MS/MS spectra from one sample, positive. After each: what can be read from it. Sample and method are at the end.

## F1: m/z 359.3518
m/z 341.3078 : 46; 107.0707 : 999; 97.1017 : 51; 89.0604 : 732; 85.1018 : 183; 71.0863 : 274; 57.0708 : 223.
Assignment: Composition C22H47O3+; not identified further. Class: Organooxygen compounds. (p = 1.00). It comes off at 14.3 min.
Annotated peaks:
- 57.0708 = C4H9+
- 71.0863 = C5H11+
- 85.1018 = C6H13+
- 97.1017 = C7H13+
- 107.0707 = C4H11O3+

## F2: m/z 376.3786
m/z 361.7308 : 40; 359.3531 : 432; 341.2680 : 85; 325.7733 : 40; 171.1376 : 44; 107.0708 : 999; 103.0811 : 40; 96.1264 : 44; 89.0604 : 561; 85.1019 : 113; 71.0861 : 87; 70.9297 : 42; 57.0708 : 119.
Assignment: Likely formula C22H46O3 ([M+NH4]+, ion C22H50NO3+). (p = 0.90). It comes off at 14.4 min.
Possible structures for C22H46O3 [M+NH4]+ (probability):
- 0.42 2-(2-octadecoxyethoxy)ethanol, CCCCCCCCCCCCCCCCCCOCCOCCO
- 0.16 2-[2-(16-methylheptadecoxy)ethoxy]ethanol, CC(C)CCCCCCCCCCCCCCCOCCOCCO
- 0.42 none of these
Annotated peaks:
- 57.0708 = C4H9+
- 71.0861 = C5H11+
- 85.1019 = C6H13+
- 107.0708 = C4H11O3+
- 359.3531 = C22H47O3+ loss of NH3

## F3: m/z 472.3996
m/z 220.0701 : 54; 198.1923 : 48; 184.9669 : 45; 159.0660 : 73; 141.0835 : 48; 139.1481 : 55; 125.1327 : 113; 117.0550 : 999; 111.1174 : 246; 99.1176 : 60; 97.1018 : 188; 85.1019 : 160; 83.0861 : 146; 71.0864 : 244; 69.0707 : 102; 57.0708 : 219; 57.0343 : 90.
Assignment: Likely formula C27H50O5 ([M+NH4]+, ion C27H54NO5+). Class: Prenol lipids. (p = 0.98). It comes off at 14.5 min.
Possible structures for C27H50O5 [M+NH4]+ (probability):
- 0.15 CC(=O)OCC(COCC=C(C)CCCC(C)CCCC(C)CCCC(C)C)OC(C)=O (in silico)
- 0.85 none of these
Annotated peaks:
- 57.0343 = C3H5O+
- 57.0708 = C4H9+
- 69.0707 = C5H9+
- 71.0864 = C5H11+
- 83.0861 = C6H11+
- 85.1019 = C6H13+
- 97.1018 = C7H13+
- 99.1176 = C7H15+
- 111.1174 = C8H15+
- 117.0550 = C5H9O3+
- 125.1327 = C9H17+
- 139.1481 = C10H19+
- 159.0660 = C7H11O4+

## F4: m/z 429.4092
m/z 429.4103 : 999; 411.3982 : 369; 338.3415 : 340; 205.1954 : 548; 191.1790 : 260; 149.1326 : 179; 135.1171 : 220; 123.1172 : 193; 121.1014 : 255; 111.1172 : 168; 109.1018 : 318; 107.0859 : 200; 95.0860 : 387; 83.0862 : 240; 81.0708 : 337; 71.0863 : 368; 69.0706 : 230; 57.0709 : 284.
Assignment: Composition C30H53O+; not identified further. (p = 1.00). It comes off at 14.9 min.
Annotated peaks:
- 57.0709 = C4H9+
- 69.0706 = C5H9+
- 71.0863 = C5H11+
- 81.0708 = C6H9+
- 83.0862 = C6H11+
- 95.0860 = C7H11+
- 107.0859 = C8H11+
- 109.1018 = C8H13+
- 111.1172 = C8H15+
- 121.1014 = C9H13+
- 123.1172 = C9H15+
- 135.1171 = C10H15+
- 149.1326 = C11H17+
- 205.1954 = C15H25+
- 429.4103 = precursor

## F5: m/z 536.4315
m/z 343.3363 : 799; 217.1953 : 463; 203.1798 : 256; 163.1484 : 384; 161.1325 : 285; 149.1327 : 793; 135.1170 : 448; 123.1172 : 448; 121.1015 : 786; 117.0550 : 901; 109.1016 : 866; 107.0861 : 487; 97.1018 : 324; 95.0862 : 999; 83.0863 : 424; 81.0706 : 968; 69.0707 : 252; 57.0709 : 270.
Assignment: Likely formula C32H54O5 ([M+NH4]+, ion C32H58NO5+). (p = 0.97). It comes off at 15.3 min.
Annotated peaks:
- 57.0709 = C4H9+
- 69.0707 = C5H9+
- 81.0706 = C6H9+
- 83.0863 = C6H11+
- 95.0862 = C7H11+
- 97.1018 = C7H13+
- 107.0861 = C8H11+
- 109.1016 = C8H13+
- 117.0550 = C5H9O3+
- 121.1015 = C9H13+
- 123.1172 = C9H15+
- 135.1170 = C10H15+
- 149.1327 = C11H17+
- 161.1325 = C12H17+
- 163.1484 = C12H19+
- 203.1798 = C15H23+
- 217.1953 = C16H25+

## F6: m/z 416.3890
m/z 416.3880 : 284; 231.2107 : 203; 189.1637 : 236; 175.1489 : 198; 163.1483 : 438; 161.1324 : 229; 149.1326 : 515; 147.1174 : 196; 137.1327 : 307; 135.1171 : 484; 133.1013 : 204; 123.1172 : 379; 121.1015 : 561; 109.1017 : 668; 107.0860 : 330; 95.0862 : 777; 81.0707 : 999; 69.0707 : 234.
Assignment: Composition C28H50NO+; not identified further. (p = 0.99). It comes off at 15.4 min.
Annotated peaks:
- 69.0707 = C5H9+
- 81.0707 = C6H9+
- 95.0862 = C7H11+
- 107.0860 = C8H11+
- 109.1017 = C8H13+
- 121.1015 = C9H13+
- 123.1172 = C9H15+
- 133.1013 = C10H13+
- 135.1171 = C10H15+
- 137.1327 = C10H17+
- 147.1174 = C11H15+
- 149.1326 = C11H17+
- 161.1324 = C12H17+
- 163.1483 = C12H19+
- 175.1489 = C13H19+
- 189.1637 = C14H21+
- 416.3880 = precursor

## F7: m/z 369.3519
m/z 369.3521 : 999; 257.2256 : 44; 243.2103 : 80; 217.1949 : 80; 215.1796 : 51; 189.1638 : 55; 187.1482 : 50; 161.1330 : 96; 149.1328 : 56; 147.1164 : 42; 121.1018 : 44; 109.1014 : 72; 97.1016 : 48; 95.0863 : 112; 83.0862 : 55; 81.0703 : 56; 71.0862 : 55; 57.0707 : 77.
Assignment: Composition C27H45+; not identified further. Class: Steroids and steroid derivatives. (p = 1.00). It comes off at 15.5 min.
Possible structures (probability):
- 0.30 Cholestan-3-One, CC(C)CCCC(C)C1CCC2C3CCC4CC(=O)CCC4(C)C3CCC12C as [M+H-H2O]+
- 0.07 5beta-cholestane-3alpha,7alpha-diol, CC(C)CCCC(C)C1CCC2C3C(O)CC4CC(O)CCC4(C)C3CCC12C as [M+H-2H2O]+
- 0.05 CC(C)CCCC(C)C1CCC2C3CC(=O)C4CCCCC4(C)C3CCC12C as [M+H-H2O]+
- 0.04 5-beta-cholestan-3-beta,6-beta-diol, CC(C)CCCC(C)C1CCC2C3CC(O)C4CC(O)CCC4(C)C3CCC12C as [M+H-2H2O]+
- 0.54 none of these
Annotated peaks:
- 57.0707 = C4H9+
- 71.0862 = C5H11+
- 81.0703 = C6H9+
- 83.0862 = C6H11+
- 95.0863 = C7H11+
- 97.1016 = C7H13+
- 109.1014 = C8H13+
- 121.1018 = C9H13+
- 149.1328 = C11H17+
- 161.1330 = C12H17+
- 187.1482 = C14H19+
- 189.1638 = C14H21+
- 215.1796 = C16H23+
- 369.3521 = precursor

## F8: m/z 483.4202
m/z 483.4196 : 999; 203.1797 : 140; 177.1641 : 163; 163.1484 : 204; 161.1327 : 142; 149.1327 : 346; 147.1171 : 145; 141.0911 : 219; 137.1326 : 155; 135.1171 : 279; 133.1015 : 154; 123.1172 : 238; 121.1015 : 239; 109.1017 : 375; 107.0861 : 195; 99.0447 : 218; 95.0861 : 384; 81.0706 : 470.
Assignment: Composition C33H55O2+; not identified further. Class: Prenol lipids. (p = 0.99). It comes off at 15.7 min.
Annotated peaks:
- 81.0706 = C6H9+
- 95.0861 = C7H11+
- 99.0447 = C5H7O2+
- 107.0861 = C8H11+
- 109.1017 = C8H13+
- 121.1015 = C9H13+
- 123.1172 = C9H15+
- 133.1015 = C10H13+
- 135.1171 = C10H15+
- 137.1326 = C10H17+
- 141.0911 = C8H13O2+
- 147.1171 = C11H15+
- 149.1327 = C11H17+
- 161.1327 = C12H17+
- 163.1484 = C12H19+
- 177.1641 = C13H21+
- 203.1797 = C15H23+
- 483.4196 = precursor

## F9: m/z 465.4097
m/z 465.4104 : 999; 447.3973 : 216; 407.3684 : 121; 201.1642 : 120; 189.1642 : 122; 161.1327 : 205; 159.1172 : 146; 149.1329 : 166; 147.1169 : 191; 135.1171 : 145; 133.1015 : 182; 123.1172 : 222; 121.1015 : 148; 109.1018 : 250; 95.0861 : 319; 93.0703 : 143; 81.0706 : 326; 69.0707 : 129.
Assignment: Composition C33H53O+; not identified further. Another ion of the same compound would help confirm this. (p = 0.95). It comes off at 15.7 min.
Annotated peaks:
- 69.0707 = C5H9+
- 81.0706 = C6H9+
- 93.0703 = C7H9+
- 95.0861 = C7H11+
- 109.1018 = C8H13+
- 121.1015 = C9H13+
- 123.1172 = C9H15+
- 133.1015 = C10H13+
- 135.1171 = C10H15+
- 147.1169 = C11H15+
- 149.1329 = C11H17+
- 159.1172 = C12H15+
- 161.1327 = C12H17+
- 189.1642 = C14H21+
- 201.1642 = C15H21+
- 407.3684 = C30H47+ loss of C3H6O
- 465.4104 = precursor

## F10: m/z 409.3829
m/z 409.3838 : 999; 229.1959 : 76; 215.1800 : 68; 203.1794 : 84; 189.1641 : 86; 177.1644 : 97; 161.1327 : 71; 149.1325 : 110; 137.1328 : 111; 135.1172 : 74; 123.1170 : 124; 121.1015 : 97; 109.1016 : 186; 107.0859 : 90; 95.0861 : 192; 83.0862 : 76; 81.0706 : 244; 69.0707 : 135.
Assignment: Composition C30H49+; not identified further. (p = 1.00). It comes off at 16.0 min.
Annotated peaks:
- 69.0707 = C5H9+
- 81.0706 = C6H9+
- 83.0862 = C6H11+
- 95.0861 = C7H11+
- 107.0859 = C8H11+
- 109.1016 = C8H13+
- 121.1015 = C9H13+
- 123.1170 = C9H15+
- 135.1172 = C10H15+
- 137.1328 = C10H17+
- 149.1325 = C11H17+
- 161.1327 = C12H17+
- 177.1644 = C13H21+
- 189.1641 = C14H21+
- 215.1800 = C16H23+
- 229.1959 = C17H25+
- 409.3838 = precursor

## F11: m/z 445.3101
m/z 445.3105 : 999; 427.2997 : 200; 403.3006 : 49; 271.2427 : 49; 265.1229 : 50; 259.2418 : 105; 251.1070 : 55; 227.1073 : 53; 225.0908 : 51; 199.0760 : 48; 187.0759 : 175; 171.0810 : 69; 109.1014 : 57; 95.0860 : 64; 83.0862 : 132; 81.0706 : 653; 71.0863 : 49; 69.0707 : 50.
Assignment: Composition C31H41O2+; not identified further. Class: Prenol lipids. (p = 0.99). It comes off at 16.3 min.
Annotated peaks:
- 69.0707 = C5H9+
- 71.0863 = C5H11+
- 81.0706 = C6H9+
- 83.0862 = C6H11+
- 95.0860 = C7H11+
- 109.1014 = C8H13+
- 171.0810 = C12H11O+
- 187.0759 = C12H11O2+
- 199.0760 = C13H11O2+
- 227.1073 = C15H15O2+
- 251.1070 = C17H15O2+
- 265.1229 = C18H17O2+
- 271.2427 = C20H31+
- 403.3006 = C29H39O+ loss of C2H2O
- 445.3105 = precursor

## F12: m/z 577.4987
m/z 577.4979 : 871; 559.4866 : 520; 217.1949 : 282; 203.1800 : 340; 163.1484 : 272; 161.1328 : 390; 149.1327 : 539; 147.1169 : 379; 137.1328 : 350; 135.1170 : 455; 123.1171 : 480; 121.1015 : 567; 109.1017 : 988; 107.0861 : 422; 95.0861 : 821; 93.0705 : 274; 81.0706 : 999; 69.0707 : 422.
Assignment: Tentative composition C40H65O2+. (p = 0.74). It comes off at 16.3 min.
Annotated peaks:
- 69.0707 = C5H9+
- 81.0706 = C6H9+
- 93.0705 = C7H9+
- 95.0861 = C7H11+
- 107.0861 = C8H11+
- 109.1017 = C8H13+
- 121.1015 = C9H13+
- 123.1171 = C9H15+
- 135.1170 = C10H15+
- 137.1328 = C10H17+
- 147.1169 = C11H15+
- 149.1327 = C11H17+
- 161.1328 = C12H17+
- 163.1484 = C12H19+
- 203.1800 = C15H23+
- 577.4979 = precursor

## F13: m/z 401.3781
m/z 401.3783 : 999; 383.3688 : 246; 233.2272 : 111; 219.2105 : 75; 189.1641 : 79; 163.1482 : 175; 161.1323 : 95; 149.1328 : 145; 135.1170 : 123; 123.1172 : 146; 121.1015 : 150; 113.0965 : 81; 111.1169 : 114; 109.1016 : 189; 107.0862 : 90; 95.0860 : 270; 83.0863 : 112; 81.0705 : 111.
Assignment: Composition C28H49O+; not identified further. Class: Steroids and steroid derivatives. (p = 1.00). It comes off at 16.4 min.
Annotated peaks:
- 81.0705 = C6H9+
- 83.0863 = C6H11+
- 95.0860 = C7H11+
- 107.0862 = C8H11+
- 109.1016 = C8H13+
- 111.1169 = C8H15+
- 113.0965 = C7H13O+
- 121.1015 = C9H13+
- 123.1172 = C9H15+
- 135.1170 = C10H15+
- 149.1328 = C11H17+
- 161.1323 = C12H17+
- 163.1482 = C12H19+
- 189.1641 = C14H21+
- 233.2272 = C17H29+
- 383.3688 = C28H47+ loss of H2O
- 401.3783 = precursor

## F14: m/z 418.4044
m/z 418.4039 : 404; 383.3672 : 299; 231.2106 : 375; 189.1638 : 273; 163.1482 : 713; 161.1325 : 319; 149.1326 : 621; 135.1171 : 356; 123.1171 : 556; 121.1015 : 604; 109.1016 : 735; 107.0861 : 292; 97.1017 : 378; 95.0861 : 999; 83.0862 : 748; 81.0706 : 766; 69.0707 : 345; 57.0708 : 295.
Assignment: Composition C28H52NO+; not identified further. (p = 0.98). It comes off at 16.4 min.
Annotated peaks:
- 57.0708 = C4H9+
- 69.0707 = C5H9+
- 81.0706 = C6H9+
- 83.0862 = C6H11+
- 95.0861 = C7H11+
- 97.1017 = C7H13+
- 107.0861 = C8H11+
- 109.1016 = C8H13+
- 121.1015 = C9H13+
- 123.1171 = C9H15+
- 135.1171 = C10H15+
- 149.1326 = C11H17+
- 161.1325 = C12H17+
- 163.1482 = C12H19+
- 189.1638 = C14H21+
- 418.4039 = precursor

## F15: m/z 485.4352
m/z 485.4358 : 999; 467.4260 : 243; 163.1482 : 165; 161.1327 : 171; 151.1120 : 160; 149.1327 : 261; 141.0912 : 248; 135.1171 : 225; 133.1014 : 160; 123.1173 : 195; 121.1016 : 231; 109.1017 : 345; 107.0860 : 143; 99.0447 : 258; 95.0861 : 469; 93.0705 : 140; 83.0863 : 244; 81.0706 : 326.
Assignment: Composition C33H57O2+; not identified further. (p = 0.98). It comes off at 16.6 min.
Annotated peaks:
- 81.0706 = C6H9+
- 83.0863 = C6H11+
- 93.0705 = C7H9+
- 95.0861 = C7H11+
- 99.0447 = C5H7O2+
- 107.0860 = C8H11+
- 109.1017 = C8H13+
- 121.1016 = C9H13+
- 123.1173 = C9H15+
- 133.1014 = C10H13+
- 135.1171 = C10H15+
- 141.0912 = C8H13O2+
- 149.1327 = C11H17+
- 151.1120 = C10H15O+
- 161.1327 = C12H17+
- 163.1482 = C12H19+
- 467.4260 = C33H55O+ loss of H2O
- 485.4358 = precursor

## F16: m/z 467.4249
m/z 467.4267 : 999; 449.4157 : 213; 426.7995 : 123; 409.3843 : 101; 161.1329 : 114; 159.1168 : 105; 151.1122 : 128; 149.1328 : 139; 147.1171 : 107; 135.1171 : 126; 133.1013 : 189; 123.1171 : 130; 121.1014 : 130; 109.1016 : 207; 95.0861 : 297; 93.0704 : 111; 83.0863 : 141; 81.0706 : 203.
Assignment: Composition C33H55O+; not identified further. Class: Prenol lipids. (p = 0.99) Co-elutes with F15, which gives this ion as a fragment: possibly formed in the source. It comes off at 16.6 min.
Annotated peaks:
- 81.0706 = C6H9+
- 83.0863 = C6H11+
- 93.0704 = C7H9+
- 95.0861 = C7H11+
- 109.1016 = C8H13+
- 121.1014 = C9H13+
- 123.1171 = C9H15+
- 133.1013 = C10H13+
- 135.1171 = C10H15+
- 147.1171 = C11H15+
- 149.1328 = C11H17+
- 151.1122 = C10H15O+
- 159.1168 = C12H15+
- 161.1329 = C12H17+
- 409.3843 = C30H49+ loss of C3H6O
- 449.4157 = C33H53+ loss of H2O
- 467.4267 = precursor

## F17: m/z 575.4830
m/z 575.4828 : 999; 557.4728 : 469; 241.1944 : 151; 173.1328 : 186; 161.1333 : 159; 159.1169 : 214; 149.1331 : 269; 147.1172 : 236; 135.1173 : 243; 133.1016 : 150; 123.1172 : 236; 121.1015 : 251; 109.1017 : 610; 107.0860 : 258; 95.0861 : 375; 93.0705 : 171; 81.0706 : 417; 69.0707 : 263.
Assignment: Tentative composition C40H63O2+. Another ion of the same compound would help confirm this. (p = 0.78). It comes off at 16.7 min.
Annotated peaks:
- 69.0707 = C5H9+
- 81.0706 = C6H9+
- 93.0705 = C7H9+
- 95.0861 = C7H11+
- 107.0860 = C8H11+
- 109.1017 = C8H13+
- 121.1015 = C9H13+
- 123.1172 = C9H15+
- 133.1016 = C10H13+
- 135.1173 = C10H15+
- 147.1172 = C11H15+
- 149.1331 = C11H17+
- 159.1169 = C12H15+
- 161.1333 = C12H17+
- 173.1328 = C13H17+
- 557.4728 = C40H61O+ loss of H2O
- 575.4828 = precursor

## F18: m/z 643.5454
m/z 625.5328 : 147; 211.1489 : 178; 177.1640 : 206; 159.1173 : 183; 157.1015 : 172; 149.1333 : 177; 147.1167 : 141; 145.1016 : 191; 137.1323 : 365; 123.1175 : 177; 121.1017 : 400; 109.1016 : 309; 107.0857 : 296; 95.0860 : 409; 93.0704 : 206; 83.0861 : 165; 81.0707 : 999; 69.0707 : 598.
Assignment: Precursor ion composition C45H71O2+; no structure assigned. It comes off at 17.0 min.
Annotated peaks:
- 69.0707 = C5H9+
- 81.0707 = C6H9+
- 83.0861 = C6H11+
- 93.0704 = C7H9+
- 95.0860 = C7H11+
- 107.0857 = C8H11+
- 109.1016 = C8H13+
- 121.1017 = C9H13+
- 123.1175 = C9H15+
- 137.1323 = C10H17+
- 145.1016 = C11H13+
- 147.1167 = C11H15+
- 149.1333 = C11H17+
- 157.1015 = C12H13+
- 159.1173 = C12H15+
- 177.1640 = C13H21+
- 211.1489 = C16H19+

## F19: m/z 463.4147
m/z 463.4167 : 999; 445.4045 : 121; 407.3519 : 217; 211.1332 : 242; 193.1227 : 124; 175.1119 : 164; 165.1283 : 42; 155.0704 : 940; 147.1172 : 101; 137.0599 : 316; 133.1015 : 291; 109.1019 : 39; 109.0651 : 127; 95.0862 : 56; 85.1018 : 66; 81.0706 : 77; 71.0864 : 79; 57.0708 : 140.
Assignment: Composition C30H55O3+; not identified further. (p = 0.92). It comes off at 17.2 min.
Annotated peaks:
- 57.0708 = C4H9+
- 71.0864 = C5H11+
- 81.0706 = C6H9+
- 85.1018 = C6H13+
- 95.0862 = C7H11+
- 109.0651 = C7H9O+
- 109.1019 = C8H13+
- 133.1015 = C10H13+
- 137.0599 = C8H9O2+
- 147.1172 = C11H15+
- 155.0704 = C8H11O3+
- 165.1283 = C11H17O+
- 175.1119 = C12H15O+
- 193.1227 = C12H17O2+
- 211.1332 = C12H19O3+
- 463.4167 = precursor

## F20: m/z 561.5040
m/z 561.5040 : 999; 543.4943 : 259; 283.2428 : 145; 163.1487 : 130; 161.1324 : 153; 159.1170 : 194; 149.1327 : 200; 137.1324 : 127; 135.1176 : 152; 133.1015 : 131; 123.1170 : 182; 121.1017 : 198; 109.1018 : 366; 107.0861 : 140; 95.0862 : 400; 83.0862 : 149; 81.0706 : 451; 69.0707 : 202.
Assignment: Tentative composition C40H65O+. (p = 0.54). It comes off at 17.2 min.
Possible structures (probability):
- 0.07 CC(C)=CCCC(C)=CCCC(C)=CCCC(C)=CC=CC=C(C)CCC=C(C)CCC1=C(C)CCC(O)C1(C)C as [M+H]+
- 0.04 CC(=CCO)CCC=C(C)CCC=C(C)CCC=C(C)CCC=C(C)CCC=C(C)CCC=C(C)CCC1OC1(C)C as [M+H-H2O]+
- 0.89 none of these
Annotated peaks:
- 69.0707 = C5H9+
- 81.0706 = C6H9+
- 83.0862 = C6H11+
- 95.0862 = C7H11+
- 107.0861 = C8H11+
- 109.1018 = C8H13+
- 121.1017 = C9H13+
- 123.1170 = C9H15+
- 133.1015 = C10H13+
- 135.1176 = C10H15+
- 137.1324 = C10H17+
- 149.1327 = C11H17+
- 159.1170 = C12H15+
- 161.1324 = C12H17+
- 163.1487 = C12H19+
- 283.2428 = C21H31+
- 543.4943 = C40H63+ loss of H2O
- 561.5040 = precursor

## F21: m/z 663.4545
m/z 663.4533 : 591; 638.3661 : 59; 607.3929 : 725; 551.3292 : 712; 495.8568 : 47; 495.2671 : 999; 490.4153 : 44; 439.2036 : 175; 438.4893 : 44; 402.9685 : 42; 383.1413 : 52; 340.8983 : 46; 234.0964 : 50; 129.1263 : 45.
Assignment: Tris(2,4-di-tert-butylphenyl)phosphate, C42H63O4P, [M+H]+, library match (level 2). SMILES CC(C)(C)c1ccc(OP(=O)(Oc2ccc(C(C)(C)C)cc2C(C)(C)C)Oc2ccc(C(C)(C)C)cc2C(C)(C)C)c(C(C)(C)C)c1. Compound class: Organic phosphoric acids and derivatives. It comes off at 17.5 min.
Annotated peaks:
- 495.2671 = C30H40O4P+
- 607.3929 = C38H56O4P+ loss of C4H8
- 663.4533 = precursor

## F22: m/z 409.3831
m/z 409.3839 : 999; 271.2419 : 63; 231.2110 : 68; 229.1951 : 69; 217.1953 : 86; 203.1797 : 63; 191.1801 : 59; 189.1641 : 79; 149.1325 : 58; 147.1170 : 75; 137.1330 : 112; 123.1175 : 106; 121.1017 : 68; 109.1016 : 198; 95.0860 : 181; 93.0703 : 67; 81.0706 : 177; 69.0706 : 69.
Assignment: Composition C30H49+; not identified further. (p = 1.00). It comes off at 17.6 min.
Annotated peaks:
- 69.0706 = C5H9+
- 81.0706 = C6H9+
- 93.0703 = C7H9+
- 95.0860 = C7H11+
- 109.1016 = C8H13+
- 121.1017 = C9H13+
- 123.1175 = C9H15+
- 137.1330 = C10H17+
- 147.1170 = C11H15+
- 149.1325 = C11H17+
- 189.1641 = C14H21+
- 191.1801 = C14H23+
- 203.1797 = C15H23+
- 217.1953 = C16H25+
- 231.2110 = C17H27+
- 409.3839 = precursor

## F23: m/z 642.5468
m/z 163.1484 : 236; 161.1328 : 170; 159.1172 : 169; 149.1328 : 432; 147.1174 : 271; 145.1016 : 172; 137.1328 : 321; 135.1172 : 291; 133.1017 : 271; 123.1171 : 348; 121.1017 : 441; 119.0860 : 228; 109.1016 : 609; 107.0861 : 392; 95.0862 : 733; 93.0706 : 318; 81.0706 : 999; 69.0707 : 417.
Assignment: Likely formula C41H68O4 ([M+NH4]+, ion C41H72NO4+). Class: Prenol lipids. (p = 0.99). It comes off at 17.9 min.
Annotated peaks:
- 69.0707 = C5H9+
- 81.0706 = C6H9+
- 93.0706 = C7H9+
- 95.0862 = C7H11+
- 107.0861 = C8H11+
- 109.1016 = C8H13+
- 119.0860 = C9H11+
- 121.1017 = C9H13+
- 123.1171 = C9H15+
- 133.1017 = C10H13+
- 135.1172 = C10H15+
- 137.1328 = C10H17+
- 145.1016 = C11H13+
- 147.1174 = C11H15+
- 149.1328 = C11H17+
- 159.1172 = C12H15+
- 161.1328 = C12H17+
- 163.1484 = C12H19+

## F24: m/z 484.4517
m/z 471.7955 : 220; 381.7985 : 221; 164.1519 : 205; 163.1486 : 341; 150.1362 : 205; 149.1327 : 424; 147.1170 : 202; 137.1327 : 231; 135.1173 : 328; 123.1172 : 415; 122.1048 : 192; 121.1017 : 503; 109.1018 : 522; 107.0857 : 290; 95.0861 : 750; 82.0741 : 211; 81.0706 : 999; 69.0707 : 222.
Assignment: Composition C33H58NO+; not identified further. Class: Prenol lipids. (p = 0.92). It comes off at 18.7 min.
Annotated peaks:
- 69.0707 = C5H9+
- 81.0706 = C6H9+
- 95.0861 = C7H11+
- 107.0857 = C8H11+
- 109.1018 = C8H13+
- 121.1017 = C9H13+
- 123.1172 = C9H15+
- 135.1173 = C10H15+
- 137.1327 = C10H17+
- 147.1170 = C11H15+
- 149.1327 = C11H17+
- 163.1486 = C12H19+

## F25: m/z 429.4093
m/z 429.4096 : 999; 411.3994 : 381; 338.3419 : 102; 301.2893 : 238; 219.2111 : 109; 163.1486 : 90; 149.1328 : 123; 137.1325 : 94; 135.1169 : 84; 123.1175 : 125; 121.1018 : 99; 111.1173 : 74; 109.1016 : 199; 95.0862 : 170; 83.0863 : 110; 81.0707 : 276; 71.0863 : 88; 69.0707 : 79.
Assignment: Composition C30H53O+; not identified further. (p = 1.00). It comes off at 18.7 min.
Annotated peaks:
- 69.0707 = C5H9+
- 71.0863 = C5H11+
- 81.0707 = C6H9+
- 83.0863 = C6H11+
- 95.0862 = C7H11+
- 109.1016 = C8H13+
- 111.1173 = C8H15+
- 121.1018 = C9H13+
- 123.1175 = C9H15+
- 135.1169 = C10H15+
- 137.1325 = C10H17+
- 149.1328 = C11H17+
- 163.1486 = C12H19+
- 219.2111 = C16H27+
- 411.3994 = C30H51+ loss of H2O
- 429.4096 = precursor

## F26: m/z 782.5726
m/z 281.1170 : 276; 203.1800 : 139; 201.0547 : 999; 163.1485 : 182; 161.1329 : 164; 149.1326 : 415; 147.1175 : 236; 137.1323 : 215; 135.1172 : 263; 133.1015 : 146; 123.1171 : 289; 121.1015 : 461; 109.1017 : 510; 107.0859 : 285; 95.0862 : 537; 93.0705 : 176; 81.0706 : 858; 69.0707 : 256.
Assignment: Likely formula C51H72O5 ([M+NH4]+, ion C51H76NO5+). Class: Prenol lipids. (p = 0.93). It comes off at 19.2 min.
Annotated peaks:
- 69.0707 = C5H9+
- 81.0706 = C6H9+
- 93.0705 = C7H9+
- 95.0862 = C7H11+
- 107.0859 = C8H11+
- 109.1017 = C8H13+
- 121.1015 = C9H13+
- 123.1171 = C9H15+
- 133.1015 = C10H13+
- 135.1172 = C10H15+
- 137.1323 = C10H17+
- 147.1175 = C11H15+
- 149.1326 = C11H17+
- 161.1329 = C12H17+
- 163.1485 = C12H19+
- 201.0547 = C12H9O3+
- 203.1800 = C15H23+

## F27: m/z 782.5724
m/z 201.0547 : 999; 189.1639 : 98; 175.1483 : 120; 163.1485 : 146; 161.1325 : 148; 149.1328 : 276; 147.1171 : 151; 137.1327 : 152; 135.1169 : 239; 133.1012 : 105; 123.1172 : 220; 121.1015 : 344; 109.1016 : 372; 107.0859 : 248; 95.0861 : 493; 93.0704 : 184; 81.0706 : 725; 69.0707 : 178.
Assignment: Likely formula C51H72O5 ([M+NH4]+, ion C51H76NO5+). Class: Prenol lipids. (p = 0.93). It comes off at 19.6 min.
Annotated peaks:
- 69.0707 = C5H9+
- 81.0706 = C6H9+
- 93.0704 = C7H9+
- 95.0861 = C7H11+
- 107.0859 = C8H11+
- 109.1016 = C8H13+
- 121.1015 = C9H13+
- 123.1172 = C9H15+
- 133.1012 = C10H13+
- 135.1169 = C10H15+
- 137.1327 = C10H17+
- 147.1171 = C11H15+
- 149.1328 = C11H17+
- 161.1325 = C12H17+
- 163.1485 = C12H19+
- 175.1483 = C13H19+
- 189.1639 = C14H21+
- 201.0547 = C12H9O3+

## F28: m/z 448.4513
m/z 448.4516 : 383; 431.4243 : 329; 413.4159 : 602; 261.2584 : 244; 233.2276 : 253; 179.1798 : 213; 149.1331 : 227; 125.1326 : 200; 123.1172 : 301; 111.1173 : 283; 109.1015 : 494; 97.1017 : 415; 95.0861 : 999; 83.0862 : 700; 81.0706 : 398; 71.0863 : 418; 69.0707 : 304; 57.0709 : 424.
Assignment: Tentative composition C30H58NO+. (p = 0.71). It comes off at 19.9 min.
Annotated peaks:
- 57.0709 = C4H9+
- 69.0707 = C5H9+
- 71.0863 = C5H11+
- 81.0706 = C6H9+
- 83.0862 = C6H11+
- 95.0861 = C7H11+
- 97.1017 = C7H13+
- 109.1015 = C8H13+
- 111.1173 = C8H15+
- 123.1172 = C9H15+
- 125.1326 = C9H17+
- 149.1331 = C11H17+
- 179.1798 = C13H23+
- 233.2276 = C17H29+
- 261.2584 = C19H33+
- 413.4159 = C30H53+ loss of H2O + NH3
- 448.4516 = precursor

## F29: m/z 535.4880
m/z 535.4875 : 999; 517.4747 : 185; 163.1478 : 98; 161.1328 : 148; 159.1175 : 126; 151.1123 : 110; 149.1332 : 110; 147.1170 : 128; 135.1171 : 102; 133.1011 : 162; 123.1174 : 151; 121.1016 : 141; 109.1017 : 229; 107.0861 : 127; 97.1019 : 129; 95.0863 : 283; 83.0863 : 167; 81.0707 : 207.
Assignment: Formula only (level 4): ion C38H63O+; adduct uncertain. It comes off at 19.9 min.
Annotated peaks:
- 81.0707 = C6H9+
- 83.0863 = C6H11+
- 95.0863 = C7H11+
- 97.1019 = C7H13+
- 107.0861 = C8H11+
- 109.1017 = C8H13+
- 121.1016 = C9H13+
- 123.1174 = C9H15+
- 133.1011 = C10H13+
- 135.1171 = C10H15+
- 147.1170 = C11H15+
- 149.1332 = C11H17+
- 151.1123 = C10H15O+
- 159.1175 = C12H15+
- 161.1328 = C12H17+
- 535.4875 = precursor

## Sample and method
Organism or sample type: Halapricum desulfurican
Instrument: Q Exactive
Material: archaeal cells, intact polar lipids
Strain: HSR12-1
Data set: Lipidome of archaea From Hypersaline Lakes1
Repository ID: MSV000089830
